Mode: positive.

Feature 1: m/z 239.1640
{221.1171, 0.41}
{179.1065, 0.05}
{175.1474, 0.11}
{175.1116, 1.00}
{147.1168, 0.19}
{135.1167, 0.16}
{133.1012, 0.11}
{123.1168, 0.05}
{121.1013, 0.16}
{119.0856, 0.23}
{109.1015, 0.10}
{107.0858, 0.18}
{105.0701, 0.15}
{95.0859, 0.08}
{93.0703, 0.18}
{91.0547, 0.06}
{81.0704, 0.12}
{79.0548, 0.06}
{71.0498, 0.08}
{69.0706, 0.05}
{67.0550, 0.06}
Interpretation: Composition C14H23O3+; not identified further. Estimated probability 1.00. Collision energy 27.5.
Annotated peaks: 179.1065 C11H15O2+ | 175.1116 C12H15O+ | 147.1168 C11H15+ | 135.1167 C10H15+ | 133.1012 C10H13+ | 123.1168 C9H15+ | 121.1013 C9H13+ | 119.0856 C9H11+ | 109.1015 C8H13+ | 107.0858 C8H11+ | 105.0701 C8H9+ | 95.0859 C7H11+ | 93.0703 C7H9+ | 91.0547 C7H7+ | 81.0704 C6H9+ | 79.0548 C6H7+ | 71.0498 C4H7O+ | 69.0706 C5H9+ | 67.0550 C5H7+

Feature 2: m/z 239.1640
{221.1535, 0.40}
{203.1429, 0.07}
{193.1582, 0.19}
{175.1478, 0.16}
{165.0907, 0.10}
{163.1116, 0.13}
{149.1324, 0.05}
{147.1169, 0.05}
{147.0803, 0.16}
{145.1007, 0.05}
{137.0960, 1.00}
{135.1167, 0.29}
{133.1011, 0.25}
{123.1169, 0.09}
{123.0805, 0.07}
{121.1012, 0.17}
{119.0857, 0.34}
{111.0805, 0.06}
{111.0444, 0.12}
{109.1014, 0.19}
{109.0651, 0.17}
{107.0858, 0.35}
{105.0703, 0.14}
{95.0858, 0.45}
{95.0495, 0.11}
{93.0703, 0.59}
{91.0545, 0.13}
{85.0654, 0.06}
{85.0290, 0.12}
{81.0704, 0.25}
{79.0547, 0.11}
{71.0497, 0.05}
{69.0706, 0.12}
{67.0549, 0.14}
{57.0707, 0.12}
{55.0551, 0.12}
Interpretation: Composition C14H23O3+; not identified further. Estimated probability 0.99. Collision energy 27.5.
Annotated peaks: 221.1535 C14H21O2+ | 203.1429 C14H19O+ | 193.1582 C13H21O+ | 175.1478 C13H19+ | 165.0907 C10H13O2+ | 163.1116 C11H15O+ | 149.1324 C11H17+ | 147.1169 C11H15+ | 145.1007 C11H13+ | 137.0960 C9H13O+ | 135.1167 C10H15+ | 133.1011 C10H13+ | 123.1169 C9H15+ | 123.0805 C8H11O+ | 121.1012 C9H13+ | 119.0857 C9H11+ | 111.0805 C7H11O+ | 111.0444 C6H7O2+ | 109.1014 C8H13+ | 109.0651 C7H9O+ | 107.0858 C8H11+ | 105.0703 C8H9+ | 95.0858 C7H11+ | 95.0495 C6H7O+ | 93.0703 C7H9+ | 91.0545 C7H7+ | 85.0654 C5H9O+ | 85.0290 C4H5O2+ | 81.0704 C6H9+ | 79.0547 C6H7+ | 71.0497 C4H7O+ | 69.0706 C5H9+ | 67.0549 C5H7+ | 57.0707 C4H9+ | 55.0551 C4H7+

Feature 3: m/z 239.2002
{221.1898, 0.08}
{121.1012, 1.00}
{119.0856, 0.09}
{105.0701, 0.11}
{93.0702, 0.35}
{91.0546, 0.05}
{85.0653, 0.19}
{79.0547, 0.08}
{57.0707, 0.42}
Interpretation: C15H27O2+; most likely C15H26O2 as [M+H]+. No structure assigned. Class: Prenol lipids. Estimated probability 0.94. Collision energy 27.5.
Candidates for C15H26O2 [M+H]+, with the chance of each: Dihydropseudotsugonal, CC(C)CC(=O)CC(C)C1CCC(C=O)CC1 0.05 | C=C1CCC(C(C)CC(=O)CC(C)C)CC1O (in silico) 0.04 | CC1=CC(O)C(C(C)CC(=O)CC(C)C)CC1 (in silico) 0.03 | none of these 0.88
Annotated peaks: 221.1898 C15H25O+ | 121.1012 C9H13+ | 119.0856 C9H11+ | 105.0701 C8H9+ | 93.0702 C7H9+ | 91.0546 C7H7+ | 85.0653 C5H9O+ | 79.0547 C6H7+ | 57.0707 C4H9+

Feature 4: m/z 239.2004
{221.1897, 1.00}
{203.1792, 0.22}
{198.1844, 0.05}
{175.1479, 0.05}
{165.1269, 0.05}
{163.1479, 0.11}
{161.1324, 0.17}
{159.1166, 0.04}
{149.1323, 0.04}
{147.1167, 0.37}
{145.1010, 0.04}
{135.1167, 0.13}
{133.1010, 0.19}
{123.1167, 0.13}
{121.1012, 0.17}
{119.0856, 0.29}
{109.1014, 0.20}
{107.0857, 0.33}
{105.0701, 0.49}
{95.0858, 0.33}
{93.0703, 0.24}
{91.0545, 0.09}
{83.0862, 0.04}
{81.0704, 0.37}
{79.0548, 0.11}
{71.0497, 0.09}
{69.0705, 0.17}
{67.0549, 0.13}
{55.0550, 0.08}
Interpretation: C15H27O2+; most likely C15H26O2 as [M+H]+. No structure assigned. Estimated probability 0.75. Collision energy 27.5.
Annotated peaks: 221.1897 C15H25O+ | 203.1792 C15H23+ | 175.1479 C13H19+ | 165.1269 C11H17O+ | 163.1479 C12H19+ | 161.1324 C12H17+ | 159.1166 C12H15+ | 149.1323 C11H17+ | 135.1167 C10H15+ | 123.1167 C9H15+ | 121.1012 C9H13+ | 119.0856 C9H11+ | 109.1014 C8H13+ | 107.0857 C8H11+ | 105.0701 C8H9+ | 95.0858 C7H11+ | 93.0703 C7H9+ | 91.0545 C7H7+ | 83.0862 C6H11+ | 81.0704 C6H9+ | 79.0548 C6H7+ | 71.0497 C4H7O+ | 69.0705 C5H9+ | 67.0549 C5H7+ | 55.0550 C4H7+

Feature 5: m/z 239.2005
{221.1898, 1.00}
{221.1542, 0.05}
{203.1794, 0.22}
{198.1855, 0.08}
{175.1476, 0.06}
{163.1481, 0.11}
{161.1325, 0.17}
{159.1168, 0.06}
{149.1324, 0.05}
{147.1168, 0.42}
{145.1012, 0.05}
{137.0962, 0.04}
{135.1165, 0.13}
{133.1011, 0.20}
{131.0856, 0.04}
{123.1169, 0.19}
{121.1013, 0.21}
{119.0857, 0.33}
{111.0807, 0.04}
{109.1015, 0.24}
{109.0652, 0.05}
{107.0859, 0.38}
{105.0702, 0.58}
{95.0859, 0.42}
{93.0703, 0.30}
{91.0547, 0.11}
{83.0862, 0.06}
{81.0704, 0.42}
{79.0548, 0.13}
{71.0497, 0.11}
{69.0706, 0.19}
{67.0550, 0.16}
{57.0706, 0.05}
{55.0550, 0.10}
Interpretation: C15H27O2+; most likely C15H26O2 as [M+H]+. No structure assigned. Estimated probability 0.81. Collision energy 27.5.
Annotated peaks: 221.1898 C15H25O+ | 203.1794 C15H23+ | 175.1476 C13H19+ | 163.1481 C12H19+ | 161.1325 C12H17+ | 159.1168 C12H15+ | 149.1324 C11H17+ | 137.0962 C9H13O+ | 135.1165 C10H15+ | 131.0856 C10H11+ | 123.1169 C9H15+ | 121.1013 C9H13+ | 119.0857 C9H11+ | 111.0807 C7H11O+ | 109.1015 C8H13+ | 109.0652 C7H9O+ | 107.0859 C8H11+ | 105.0702 C8H9+ | 95.0859 C7H11+ | 93.0703 C7H9+ | 91.0547 C7H7+ | 83.0862 C6H11+ | 81.0704 C6H9+ | 79.0548 C6H7+ | 71.0497 C4H7O+ | 69.0706 C5H9+ | 67.0550 C5H7+ | 57.0706 C4H9+ | 55.0550 C4H7+

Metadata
Species named by the depositors: Illicium henryi
Mass spectrometer: Q Exactive
Title: Reference metabolome of Illicium henryi, several tissues, redundant spectra removed
